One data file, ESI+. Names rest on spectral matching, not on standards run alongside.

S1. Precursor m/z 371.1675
255.084 ... 100% "C10H16NaO6+", 371.167 ... 64% "C16H28NaO8+ (precursor)", 157.083 ... 14% "C6H14NaO3+", 139.000 ... 6% "C4H4NaO4+", 139.073 ... 2%
-> C16H28NaO8+; most likely C16H28O8 as [M+Na]+. No structure assigned. RT = 8.5 min.
Candidates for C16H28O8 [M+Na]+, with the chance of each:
CCC(CO)(CO)COC(=O)C=CC(=O)OCC(CC)(CO)CO (in silico) (0.09)
bis(2,6-dihydroxyhexyl) but-2-enedioate, O=C(C=CC(=O)OCC(O)CCCCO)OCC(O)CCCCO (0.08)
bis(1,3-dimethoxy-2-methylpropan-2-yl) (Z)-but-2-enedioate, COCC(C)(COC)OC(=O)C=CC(=O)OC(C)(COC)COC (0.03)
something else (0.80)

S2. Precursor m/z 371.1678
255.084 ... 100% "C10H16NaO6+", 371.168 ... 61% "C16H28NaO8+ (precursor)", 157.084 ... 14% "C6H14NaO3+", 139.000 ... 7% "C4H4NaO4+", 139.073 ... 3%
-> C16H28NaO8+; most likely C16H28O8 as [M+Na]+. No structure assigned. RT = 8.5 min.
Candidates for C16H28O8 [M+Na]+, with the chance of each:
CCC(CO)(CO)COC(=O)C=CC(=O)OCC(CC)(CO)CO (in silico) (0.09)
bis(2,6-dihydroxyhexyl) but-2-enedioate, O=C(C=CC(=O)OCC(O)CCCCO)OCC(O)CCCCO (0.08)
bis(1,3-dimethoxy-2-methylpropan-2-yl) (Z)-but-2-enedioate, COCC(C)(COC)OC(=O)C=CC(=O)OC(C)(COC)COC (0.03)
something else (0.80)

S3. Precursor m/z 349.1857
157.050 ... 100% "C7H9O4+", 59.049 ... 86% "C3H7O+", 99.007 ... 41% "C4H3O3+", 117.091 ... 18% "C6H13O2+", 285.150 ... 14%, 117.018 ... 12% "C4H5O4+", 331.158 ... 11%, 303.158 ... 10%, 289.143 ... 9%, 243.138 ... 9%, 271.132 ... 9%, 229.121 ... 8%, 257.153 ... 8%, 215.107 ... 7% "C14H15O2+", 243.102 ... 7%, 173.096 ... 7% "C12H13O+", 257.118 ... 7%, 285.114 ... 7%, 303.123 ... 7%, 313.144 ... 6%, 225.128 ... 6%, 201.092 ... 6% "C13H13O2+", 187.112 ... 6% "C13H15O+", 107.086 ... 6% "C8H11+", 275.129 ... 5%, 123.081 ... 5% "C8H11O+", 203.107 ... 5% "C13H15O2+", 217.123 ... 5% "C14H17O2+", 229.087 ... 5%, 199.112 ... 5% "C14H15O+", 139.039 ... 5% "C7H7O3+", 135.081 ... 5% "C9H11O+", 175.112 ... 5% "C12H15O+", 267.138 ... 5%, 161.096 ... 5% "C11H13O+", 213.127 ... 5% "C15H17O+"
-> C16H29O8+; most likely C16H28O8 as [M+H]+. No structure assigned. RT = 8.5 min

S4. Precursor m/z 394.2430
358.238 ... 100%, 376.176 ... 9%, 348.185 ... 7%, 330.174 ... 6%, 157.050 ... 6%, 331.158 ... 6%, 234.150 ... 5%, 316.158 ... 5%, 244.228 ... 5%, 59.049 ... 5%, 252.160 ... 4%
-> Unassigned. RT = 8.6 min

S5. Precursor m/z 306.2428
306.243 ... 100% "C19H32NO2+ (precursor)", 109.101 ... 19% "C8H13+", 95.085 ... 16% "C7H11+", 163.148 ... 16% "C12H19+", 123.117 ... 10% "C9H15+", 246.222 ... 10% "C17H28N+", 102.055 ... 9% "C4H8NO2+", 170.118 ... 8% "C9H16NO2+", 107.085 ... 8% "C8H11+", 135.117 ... 8% "C10H15+", 81.070 ... 7% "C6H9+", 264.232 ... 6% "C17H30NO+", 121.101 ... 5% "C9H13+", 149.132 ... 4% "C11H17+", 93.069 ... 4% "C7H9+", 262.253 ... 4% "C18H32N+", 225.856 ... 4%, 288.161 ... 4%, 69.070 ... 3% "C5H9+", 288.234 ... 3%, 119.085 ... 3% "C9H11+", 100.040 ... 3% "C4H6NO2+", 181.158 ... 2% "C12H21O+", 137.132 ... 2% "C10H17+", 83.085 ... 2% "C6H11+", 98.096 ... 2% "C6H12N+", 246.113 ... 2%, 133.100 ... 2% "C10H13+", 97.100 ... 2% "C7H13+", 227.853 ... 2%, 147.116 ... 2% "C11H15+", 67.054 ... 2% "C5H7+", 184.133 ... 2% "C10H18NO2+", 260.131 ... 1%, 142.086 ... 1% "C7H12NO2+", 288.124 ... 1%
-> Ion formula C19H32NO2+; adduct and structure open. RT = 8.6 min

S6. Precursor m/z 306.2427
306.243 ... 100% "C19H32NO2+ (precursor)", 163.148 ... 19% "C12H19+", 109.101 ... 19% "C8H13+", 95.085 ... 14% "C7H11+", 123.117 ... 11% "C9H15+", 170.118 ... 10% "C9H16NO2+", 246.222 ... 10% "C17H28N+", 135.117 ... 9% "C10H15+", 121.101 ... 8% "C9H13+", 107.085 ... 8% "C8H11+", 102.055 ... 8% "C4H8NO2+", 81.070 ... 7% "C6H9+", 264.233 ... 7% "C17H30NO+", 149.133 ... 5% "C11H17+", 262.253 ... 5% "C18H32N+", 93.070 ... 4% "C7H9+", 246.113 ... 4%, 225.855 ... 3%, 137.132 ... 3% "C10H17+", 69.070 ... 3% "C5H9+", 288.232 ... 3% "C19H30NO+", 288.157 ... 3%, 119.085 ... 3% "C9H11+", 288.126 ... 3%, 260.131 ... 2%, 83.085 ... 2% "C6H11+", 181.158 ... 2% "C12H21O+", 97.101 ... 2% "C7H13+", 142.086 ... 2% "C7H12NO2+", 67.054 ... 2% "C5H7+", 100.039 ... 2% "C4H6NO2+", 84.044 ... 2% "C4H6NO+", 227.854 ... 2%
-> Ion formula C19H32NO2+; adduct and structure open. RT = 8.6 min

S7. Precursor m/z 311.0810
156.077 ... 100% "C6H10N3O2+", 156.011 ... 94% "C6H6NO2S+", 311.081 ... 73% "C12H15N4O4S+ (precursor)", 245.103 ... 35% "C12H13N4O2+", 108.044 ... 28% "C6H6NO+", 218.023 ... 16% "C6H8N3O4S+", 155.069 ... 8%, 233.116 ... 4%, 230.080 ... 4%, 154.062 ... 3% "C6H8N3O2+", 236.034 ... 2%, 68.049 ... 2%, 121.065 ... 2%, 237.130 ... 2%, 173.058 ... 2%
-> [M+H]+, C12H14N4O4S, O(C)c1cc(NS(=O)(=O)c2ccc(N)cc2)nc(OC)n1, Sulfadimethoxine [level 2] Alternative with the same formula: Sulfadoxine (COc1ncnc(NS(=O)(=O)c2ccc(N)cc2)c1OC). Compound class: Benzene and substituted derivatives. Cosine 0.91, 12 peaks. RT = 8.7 min

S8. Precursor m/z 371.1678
255.084 ... 100% "C10H16NaO6+", 371.168 ... 48% "C16H28NaO8+ (precursor)", 157.084 ... 16% "C6H14NaO3+", 139.000 ... 11% "C4H4NaO4+", 139.073 ... 4% "C6H12NaO2+"
-> C16H28NaO8+; most likely C16H28O8 as [M+Na]+. No structure assigned. RT = 8.7 min.
Candidates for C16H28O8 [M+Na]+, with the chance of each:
CCC(CO)(CO)COC(=O)C=CC(=O)OCC(CC)(CO)CO (in silico) (0.09)
bis(2,6-dihydroxyhexyl) but-2-enedioate, O=C(C=CC(=O)OCC(O)CCCCO)OCC(O)CCCCO (0.08)
bis(1,3-dimethoxy-2-methylpropan-2-yl) (Z)-but-2-enedioate, COCC(C)(COC)OC(=O)C=CC(=O)OC(C)(COC)COC (0.03)
something else (0.80)

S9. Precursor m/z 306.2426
306.243 ... 100% "C19H32NO2+ (precursor)", 163.148 ... 16% "C12H19+", 109.101 ... 15% "C8H13+", 95.085 ... 14% "C7H11+", 170.118 ... 11% "C9H16NO2+", 288.162 ... 10%, 123.117 ... 9% "C9H15+", 246.222 ... 9% "C17H28N+", 102.055 ... 8% "C4H8NO2+", 107.085 ... 8% "C8H11+", 135.117 ... 7% "C10H15+", 81.070 ... 7% "C6H9+", 121.101 ... 6% "C9H13+", 264.232 ... 5% "C17H30NO+", 246.112 ... 5%, 260.126 ... 5%, 225.857 ... 5%, 288.129 ... 5%, 149.133 ... 4% "C11H17+", 227.855 ... 4%, 93.070 ... 4% "C7H9+", 262.254 ... 4%, 260.168 ... 4%, 83.086 ... 3% "C6H11+", 119.086 ... 3% "C9H11+", 246.078 ... 3%, 274.111 ... 3%, 137.133 ... 3% "C10H17+", 69.070 ... 3% "C5H9+", 181.159 ... 2% "C12H21O+", 246.151 ... 2%, 228.106 ... 2%, 232.135 ... 2%, 242.120 ... 2%
-> Ion formula C19H32NO2+; adduct and structure open. RT = 8.7 min

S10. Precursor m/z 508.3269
490.316 ... 100% "C28H44NO6+", 110.096 ... 99% "C7H12N+", 472.306 ... 42% "C28H42NO5+", 508.328 ... 40% "C28H46NO7+ (precursor)", 434.327 ... 27% "C26H44NO4+", 491.320 ... 21%, 416.316 ... 12% "C26H42NO3+", 473.309 ... 8%, 490.257 ... 7%, 435.329 ... 6%, 490.227 ... 5%, 454.295 ... 4% "C28H40NO4+", 111.100 ... 4%, 350.269 ... 3%, 462.321 ... 3%, 417.320 ... 3%, 250.180 ... 2%, 332.258 ... 2%, 472.221 ... 2%, 93.070 ... 2%
-> Ion formula C28H46NO7+; adduct and structure open. RT = 8.7 min

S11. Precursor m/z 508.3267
490.316 ... 100% "C28H44NO6+", 110.096 ... 97% "C7H12N+", 472.306 ... 40% "C28H42NO5+", 508.327 ... 37% "C28H46NO7+ (precursor)", 434.326 ... 27% "C26H44NO4+", 491.319 ... 24%, 416.316 ... 13% "C26H42NO3+", 473.308 ... 9%, 490.257 ... 7%, 435.329 ... 6%, 490.227 ... 5%, 111.099 ... 4%, 454.295 ... 4% "C28H40NO4+", 462.321 ... 3%, 350.269 ... 3%, 417.320 ... 3%, 332.258 ... 3%, 250.180 ... 2%, 472.250 ... 2%, 150.127 ... 2%
-> Ion formula C28H46NO7+; adduct and structure open. RT = 8.7 min

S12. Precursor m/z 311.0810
156.077 ... 100% "C6H10N3O2+ (*Nc1cc(OC)nc(OC)n1)", 156.011 ... 91% "C6H6NO2S+ (*S(=O)(=O)c1ccc(N)cc1)", 311.081 ... 71% "C12H15N4O4S+ (precursor)", 245.103 ... 33% "C12H13N4O2+", 108.044 ... 28% "C6H6NO+", 218.023 ... 16% "C6H8N3O4S+ (*S(=O)(=O)Nc1cc(OC)nc(OC)n1)", 155.069 ... 9%, 230.080 ... 4%, 236.034 ... 3%, 203.155 ... 3%, 68.049 ... 3%, 154.061 ... 2% "C6H8N3O2+ (*Nc1cc(OC)nc(OC)n1)"
-> [M+H]+, C12H14N4O4S, COc1cc(NS(=O)(=O)c2ccc(N)cc2)nc(OC)n1, Sulfadimethoxine [level 2]. Compound class: Benzene and substituted derivatives. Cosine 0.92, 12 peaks. RT = 8.8 min

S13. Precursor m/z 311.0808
156.077 ... 100% "C6H10N3O2+", 156.011 ... 95% "C6H6NO2S+", 311.082 ... 65% "C12H15N4O4S+ (precursor)", 245.103 ... 32% "C12H13N4O2+", 108.044 ... 27% "C6H6NO+", 218.023 ... 16% "C6H8N3O4S+", 155.069 ... 9%, 230.080 ... 4%, 203.155 ... 3%, 236.034 ... 3%, 154.062 ... 3% "C6H8N3O2+", 233.117 ... 2%, 265.122 ... 2%
-> Neutral formula C12H14N4O4S ([M+H]+); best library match Sulfadimethoxine, SMILES COc1cc(NS(=O)(=O)c2ccc(N)cc2)nc(OC)n1. Ambiguous: Sulfadoxine (COc1ncnc(NS(=O)(=O)c2ccc(N)cc2)c1OC) fits too. Class: Benzenoids / Benzene and substituted derivatives. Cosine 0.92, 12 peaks. RT = 8.8 min

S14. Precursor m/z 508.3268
490.317 ... 100% "C28H44NO6+", 110.096 ... 90% "C7H12N+", 472.306 ... 41% "C28H42NO5+", 508.327 ... 38% "C28H46NO7+ (precursor)", 434.327 ... 25% "C26H44NO4+", 416.317 ... 12% "C26H42NO3+", 491.333 ... 12%, 490.259 ... 8%, 490.228 ... 5%, 473.321 ... 5%, 454.295 ... 4% "C28H40NO4+", 435.330 ... 3%, 111.100 ... 3%, 462.323 ... 3%, 472.251 ... 3%, 93.070 ... 3%, 151.075 ... 2%, 350.268 ... 2%, 332.258 ... 2%, 250.180 ... 2%
-> Ion formula C28H46NO7+; adduct and structure open. RT = 8.9 min

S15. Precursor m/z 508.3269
490.316 ... 100% "C28H44NO6+", 110.096 ... 89% "C7H12N+", 472.306 ... 40% "C28H42NO5+", 434.326 ... 29% "C26H44NO4+", 416.316 ... 12% "C26H42NO3+", 491.319 ... 10%, 490.259 ... 9%, 490.227 ... 5%, 473.310 ... 5%, 454.297 ... 4%, 111.100 ... 4%, 472.251 ... 3%, 462.321 ... 3%, 435.328 ... 3%, 250.179 ... 3%, 332.258 ... 3%, 350.270 ... 3%, 93.070 ... 2%, 472.222 ... 2%, 135.080 ... 2%
-> Ion formula C28H46NO7+; adduct and structure open. RT = 8.9 min

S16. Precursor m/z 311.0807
156.077 ... 100% "C6H10N3O2+", 156.011 ... 93% "C6H6NO2S+", 311.081 ... 64% "C12H15N4O4S+ (precursor)", 245.103 ... 31% "C12H13N4O2+", 108.044 ... 27% "C6H6NO+", 218.023 ... 16% "C6H8N3O4S+", 155.069 ... 8%, 230.079 ... 3%, 203.155 ... 2%, 68.049 ... 2%, 236.034 ... 2%, 154.061 ... 2% "C6H8N3O2+"
-> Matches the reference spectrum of Sulfadimethoxine. Formula C12H14N4O4S, ion [M+H]+, structure COc1cc(NS(=O)(=O)c2ccc(N)cc2)nc(OC)n1. The spectrum does not separate it from Sulfadoxine (COc1ncnc(NS(=O)(=O)c2ccc(N)cc2)c1OC). Compound class: Benzene and substituted derivatives. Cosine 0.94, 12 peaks. RT = 8.9 min

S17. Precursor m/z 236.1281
236.128 ... 100% "C13H18NO3+ (precursor)", 149.023 ... 90% "C8H5O3+", 218.117 ... 64% "C13H16NO2+", 148.039 ... 58% "C8H6NO2+", 224.062 ... 23%, 216.057 ... 18%, 192.057 ... 18%, 190.121 ... 16%, 220.052 ... 14%, 221.096 ... 10%, 200.063 ... 8%, 88.112 ... 7% "C5H14N+", 71.086 ... 7% "C5H11+", 176.107 ... 6% "C11H14NO+", 168.058 ... 6%, 190.062 ... 6%
-> C13H18NO3+; most likely C13H17NO3 as [M+H]+. No structure assigned. Likely class: Benzene and substituted derivatives. RT = 9.0 min.
Candidates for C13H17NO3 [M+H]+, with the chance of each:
2-(2-methylbutylcarbamoyl)benzoic acid, CCC(C)CNC(=O)c1ccccc1C(=O)O (0.19)
2-(3-methylbutylcarbamoyl)benzoic acid, CC(C)CCNC(=O)c1ccccc1C(=O)O (0.05)
something else (0.76)

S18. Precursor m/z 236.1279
236.128 ... 100% "C13H18NO3+ (precursor)", 149.023 ... 86% "C8H5O3+", 218.117 ... 71% "C13H16NO2+", 148.039 ... 56% "C8H6NO2+", 224.062 ... 23%, 192.057 ... 17%, 216.057 ... 14%, 190.121 ... 13%, 220.052 ... 9%, 191.131 ... 8%, 221.097 ... 8%, 88.112 ... 8% "C5H14N+", 200.063 ... 7%, 190.061 ... 7%, 71.085 ... 6% "C5H11+", 204.103 ... 5% "C12H14NO2+", 168.057 ... 5%, 211.055 ... 5%, 193.100 ... 4%, 221.131 ... 4%, 140.062 ... 3%, 176.107 ... 3%, 219.080 ... 3%, 190.086 ... 3%, 192.139 ... 3%, 194.105 ... 2%, 148.085 ... 2%, 171.920 ... 2%, 202.193 ... 2%, 162.091 ... 2%, 147.117 ... 2%, 208.083 ... 2%, 197.819 ... 2%, 84.052 ... 2%, 69.069 ... 2%
-> C13H18NO3+; most likely C13H17NO3 as [M+H]+. No structure assigned. Likely class: Benzene and substituted derivatives. RT = 9.0 min.
Candidates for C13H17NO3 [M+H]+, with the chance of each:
2-(2-methylbutylcarbamoyl)benzoic acid, CCC(C)CNC(=O)c1ccccc1C(=O)O (0.19)
2-(3-methylbutylcarbamoyl)benzoic acid, CC(C)CCNC(=O)c1ccccc1C(=O)O (0.05)
something else (0.76)

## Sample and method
Source given for the study: environmental samples
Acquired on: Q Exactive
Preparation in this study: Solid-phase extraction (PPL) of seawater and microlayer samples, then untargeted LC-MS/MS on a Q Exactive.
Extract: solid-phase extraction (PPL)
Material: total organic matter
Setting: seaspray mesocosm
Study: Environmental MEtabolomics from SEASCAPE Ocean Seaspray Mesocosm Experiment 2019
